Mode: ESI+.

dict(Title="F1", PrecursorMz=758.5776, Charge="1+", mz_array=np.array([184.073,185.076,756.553,758.568]), intensity_array=np.array([71.63,4.95,3.56,100.00]), assignment=["C5H15NO4P+","","","C42H81NO8P+ (precursor)"])
Result: Lipid PC 34:2 (C42H80NO8P, [M+H]+); chains and positions are not fixed. Estimated probability 0.96. Retention 408 s. Energy setting: 20.

dict(Title="F2", PrecursorMz=241.0297, Charge="1+", mz_array=np.array([73.029,74.006,74.024,88.039,120.012,122.028,151.984,152.986,153.980,154.000,195.027,241.031]), intensity_array=np.array([4.95,26.98,67.33,4.27,100.00,43.68,74.17,4.82,7.50,4.14,5.94,19.38]), assignment=["","C2H4NS+","C2H4NO2+","","C3H6NO2S+","C3H8NO2S+","C3H6NO2S2+","","","","","C6H13N2O4S2+ (precursor)"])
Result: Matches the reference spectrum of Cystine. Formula C6H12N2O4S2, ion [M+H]+, structure NC(CSSCC(N)C(=O)O)C(=O)O. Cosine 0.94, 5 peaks. Retention 721 s. Energy setting: 20.

dict(Title="F3", PrecursorMz=148.0611, Charge="1+", mz_array=np.array([84.044,102.055,130.050]), intensity_array=np.array([100.00,14.05,21.26]), assignment=["C4H6NO+","C4H8NO2+","C5H8NO3+"])
Result: Level 2: glutamic acid | C5H9NO4 | [M+H]+ | NC(CCC(=O)O)C(=O)O Isomers are not excluded. Retention 634 s. Energy setting: 20.

dict(Title="F4", PrecursorMz=170.0933, Charge="1+", mz_array=np.array([81.045,83.060,96.068,97.076,109.077,124.088,125.071,125.091,170.093]), intensity_array=np.array([6.48,19.35,18.84,8.18,14.18,100.00,4.26,6.05,13.12]), assignment=["C4H5N2+","C4H7N2+","","C5H9N2+","C6H9N2+","C6H10N3+","C6H9N2O+","","C7H12N3O2+ (precursor)"])
Result: Putatively 1-Methyl-L-histidine (C7H11N3O2, [M+H]+): Cn1cnc(CC(N)C(=O)O)c1 The isomer alpha-Methylhistidine (CC(N)(Cc1c[nH]cn1)C(=O)O) fits about as well. Belongs to Organic acids and derivatives > Carboxylic acids and derivatives. Retention 634 s. Energy setting: 20.

dict(Title="F5", PrecursorMz=170.0914, Charge="1+", mz_array=np.array([81.045,83.060,96.068,97.076,109.077,124.087,125.072,125.090,170.093]), intensity_array=np.array([4.85,17.22,20.13,6.00,14.76,100.00,4.59,7.44,13.34]), assignment=["C4H5N2+","C4H7N2+","","C5H9N2+","C6H9N2+","C6H10N3+","C6H9N2O+","","C7H12N3O2+ (precursor)"])
Result: [M+H]+ of 1-Methyl-L-histidine (C7H11N3O2); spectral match. Cn1cnc(CC(N)C(=O)O)c1 Could also be alpha-Methylhistidine (CC(N)(Cc1c[nH]cn1)C(=O)O). Retention 617 s. Energy setting: 20.

dict(Title="F6", PrecursorMz=166.0864, Charge="1+", mz_array=np.array([103.054,120.081,121.085]), intensity_array=np.array([18.68,100.00,8.49]), assignment=["C8H7+","C8H10N+",""])
Result: C9H11NO2, seen as [M+H]+. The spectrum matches Phenylalanine, NC(Cc1ccccc1)C(=O)O (MSI level 2). Retention 533 s. Energy setting: 20.

dict(Title="F7", PrecursorMz=496.3418, Charge="1+", mz_array=np.array([86.097,104.107,105.111,184.074,185.077,478.332,494.324,496.341]), intensity_array=np.array([3.09,55.22,2.76,64.84,3.90,6.01,2.85,100.00]), assignment=["C5H12N+","C5H14NO+","","C5H15NO4P+","","C24H49NO6P+","","C24H51NO7P+ (precursor)"])
Result: Level 3: LPC 16:0 | C24H50NO7P | [M+H]+. Retention 453 s. Energy setting: 20.

dict(Title="F8", PrecursorMz=182.0812, Charge="1+", mz_array=np.array([91.054,95.049,119.050,123.045,124.048,136.076,137.080,147.045,165.056,166.059]), intensity_array=np.array([30.54,11.57,33.47,56.10,4.54,100.00,12.60,21.29,39.92,4.17]), assignment=["C7H7+","C6H7O+","C8H7O+","C7H7O2+","","C8H10NO+","","C9H7O2+","C9H9O3+",""])
Result: Level 2: Tyrosine | C9H11NO3 | [M+H]+ | c1cc(CC(N)C(=O)O)ccc1O. Retention 569 s. Energy setting: 20.

dict(Title="F9", PrecursorMz=176.1032, Charge="1+", mz_array=np.array([70.065,71.068,113.071,114.055,115.087,116.071,159.077]), intensity_array=np.array([100.00,4.00,62.60,8.50,8.91,11.52,55.03]), assignment=["C4H8N+","","C5H9N2O+","C5H8NO2+","C5H11N2O+","C5H10NO2+ from *CCCC(N)C(=O)O","C6H11N2O3+"])
Result: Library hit: Citrulline; C6H13N3O3; [M+H]+; NC(=O)NCCCC(N)C(=O)O. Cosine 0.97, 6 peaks. Retention 628 s. Energy setting: 20.

dict(Title="F10", PrecursorMz=209.0927, Charge="1+", mz_array=np.array([72.080,74.024,90.092,94.065,99.008,118.066,120.045,123.011,132.045,136.076,146.061,150.056,174.056,192.066]), intensity_array=np.array([11.98,32.79,11.44,100.00,11.95,57.32,57.13,14.76,16.22,58.94,78.42,15.05,19.95,23.85]), assignment=["","C2H4NO2+","","C6H8N+ from *c1ccccc1N","C4H3O3+","C8H8N+","C7H6NO+ from *C(=O)c1ccccc1N","","C8H6NO+","C8H10NO+ from *CC(=O)c1ccccc1N","C9H8NO+","C8H8NO2+","C10H8NO2+","C10H10NO3+"])
Result: Kynurenine, C10H12N2O3, [M+H]+, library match (level 2). SMILES Nc1ccccc1C(=O)CC(N)C(=O)O Stereochemistry is not determined. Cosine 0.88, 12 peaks. Retention 560 s. Energy setting: 20.

dict(Title="F11", PrecursorMz=241.0327, Charge="1+", mz_array=np.array([74.006,74.024,120.012,121.015,122.007,122.027,151.983,152.987,153.979,195.027,241.031]), intensity_array=np.array([31.86,79.98,100.00,5.40,6.53,56.30,80.62,4.94,8.14,9.24,20.52]), assignment=["C2H4NS+","C2H4NO2+","C3H6NO2S+","","","C3H8NO2S+","C3H6NO2S2+","","","","C6H13N2O4S2+ (precursor)"])
Result: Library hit: Cystine; C6H12N2O4S2; [M+H]+; NC(CSSCC(N)C(=O)O)C(=O)O. Regioisomers cannot be ruled out by MS2. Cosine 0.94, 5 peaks. Retention 724 s. Energy setting: 20.

dict(Title="F12", PrecursorMz=130.0866, Charge="1+", mz_array=np.array([84.081,85.084,130.087]), intensity_array=np.array([100.00,7.23,14.47]), assignment=["C5H10N+","","C6H12NO2+ (precursor)"])
Result: C6H12NO2+; most likely C6H11NO2 as [M+H]+. No structure assigned. Estimated probability 0.97. Retention 970 s. Energy setting: 20.

dict(Title="F13", PrecursorMz=130.0845, Charge="1+", mz_array=np.array([70.065,84.081,85.084,130.087]), intensity_array=np.array([4.50,100.00,5.62,10.93]), assignment=["C4H8N+","C5H10N+","","C6H12NO2+ (precursor)"])
Result: Composition C6H12NO2+; not identified further. Estimated probability 0.99. Retention 973 s. Energy setting: 20.

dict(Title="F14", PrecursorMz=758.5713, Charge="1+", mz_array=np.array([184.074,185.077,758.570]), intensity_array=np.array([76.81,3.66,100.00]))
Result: Fragments are those of a phosphatidylcholine. Mass fits PC 34:2, C42H80NO8P, as [M+H]+. Retention 555 s. Energy setting: 20.

dict(Title="F15", PrecursorMz=758.5717, Charge="1+", mz_array=np.array([184.074,185.078,756.552,758.569]), intensity_array=np.array([88.72,3.96,3.73,100.00]), assignment=["C5H15NO4P+","","","C42H81NO8P+ (precursor)"])
Result: Lipid PC 34:2 (C42H80NO8P, [M+H]+); chains and positions are not fixed. Estimated probability 0.97. Retention 384 s. Energy setting: 20.

dict(Title="F16", PrecursorMz=228.1963, Charge="1+", mz_array=np.array([67.054,69.070,81.070,83.086,93.069,95.086,96.089,97.102,109.101,123.117,175.149,193.159]), intensity_array=np.array([33.72,26.46,36.28,33.62,11.77,100.00,13.81,26.76,64.94,10.91,26.59,15.21]), assignment=["C5H7+","C5H9+","C6H9+","C6H11+","C7H9+","C7H11+","","C7H13+","C8H13+","C9H15+","C13H19+","C13H21O+"])
Result: Composition C13H26NO2+; not identified further. Estimated probability 1.00. Retention 1648 s. Energy setting: 20.

dict(Title="F17", PrecursorMz=156.0780, Charge="1+", mz_array=np.array([82.053,83.060,93.044,95.060,110.071,156.077]), intensity_array=np.array([8.64,16.10,12.95,5.81,100.00,9.39]), assignment=["","C4H7N2+ from *Cc1cnc[nH]1","C5H5N2+","C5H7N2+","C5H8N3+ histidine immonium","C6H10N3O2+ (precursor)"])
Result: [M+H]+ of histidine (C6H9N3O2); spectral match. NC(Cc1cnc[nH]1)C(=O)O. Compound class: Carboxylic acids and derivatives. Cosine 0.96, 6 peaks. Retention 748 s. Energy setting: 20.

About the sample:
Sample origin: Homo sapiens
Mass spectrometer: Bruker Impact II QqTOF
Study design: Serum metabolomics of adults with NAFLD-related cirrhosis, grouped as compensated or decompensated at baseline. The study asks whether serum metabolic signatures support gut microbial signatures of hepatic decompensation.
Sample metadata: clinical group: decompensated NAFLD-related cirrhosis; material: serum; method: HILIC; SeQuant ZIC-pHILIC Column; Bruker Impact II QqTOF; chromatography: HILIC; SeQuant ZIC-pHILIC Column
Title: Cirrhosis-related metabolomics study
